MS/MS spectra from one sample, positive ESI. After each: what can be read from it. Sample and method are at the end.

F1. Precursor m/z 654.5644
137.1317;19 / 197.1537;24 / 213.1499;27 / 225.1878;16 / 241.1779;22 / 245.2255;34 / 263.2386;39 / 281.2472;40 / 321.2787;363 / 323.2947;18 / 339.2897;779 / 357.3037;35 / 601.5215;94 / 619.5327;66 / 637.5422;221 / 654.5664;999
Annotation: Likely formula C39H72O6 ([M+NH4]+, ion C39H76NO6+). Likely class: Fatty Acyls. Elutes at 6.3 min.
Chance of each structure for C39H72O6 [M+NH4]+: CCCCCCCCC1OC1CCCCCCCC(=O)OCC(C)OC(=O)CCCCCCCC1OC1CCCCCCCC (0.21); CCCCCCCCC1OC1CCCCCCCC(=O)OCCCOC(=O)CCCCCCCC1OC1CCCCCCCC (0.18); CCCCCCC(O)CC=CCCCCCCCC(=O)OCCCOC(=O)CCCCCCCC=CCC(O)CCCCCC (0.05); none of these (0.56)
Peak formulas, by exact mass: 245.2255 C18H29+; 263.2386 C18H31O+; 281.2472 C18H33O2+; 321.2787 C21H37O2+; 339.2897 C21H39O3+; 601.5215 C39H69O4+ (2 H2O + NH3 lost); 619.5327 C39H71O5+ (H2O + NH3 lost); 637.5422 C39H73O6+ (NH3 lost); 654.5664 precursor

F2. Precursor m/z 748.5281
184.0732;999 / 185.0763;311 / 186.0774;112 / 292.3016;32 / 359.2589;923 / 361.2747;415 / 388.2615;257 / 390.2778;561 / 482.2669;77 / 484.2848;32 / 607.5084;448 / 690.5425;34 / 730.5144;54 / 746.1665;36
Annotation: Composition C43H75NO7P+; not identified further. Likely class: Glycerophospholipids. Elutes at 6.3 min.
Peak formulas, by exact mass: 184.0732 C5H15NO4P+; 359.2589 C23H35O3+; 361.2747 C23H37O3+; 482.2669 C25H41NO6P+; 607.5084 C41H67O3+; 730.5144 C43H73NO6P+ (H2O lost)

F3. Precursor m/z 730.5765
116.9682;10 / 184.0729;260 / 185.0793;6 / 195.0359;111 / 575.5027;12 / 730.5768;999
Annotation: Tentative composition C41H81NO7P+. Likely class: Glycerophospholipids. Elutes at 6.3 min.
Peak formulas, by exact mass: 184.0729 C5H15NO4P+; 575.5027 C37H67O4+; 730.5768 precursor

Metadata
Organism or sample type: Homo sapiens
Run details: method: QTOF positive mode; material: white subcutaneous adipose tissue
Study: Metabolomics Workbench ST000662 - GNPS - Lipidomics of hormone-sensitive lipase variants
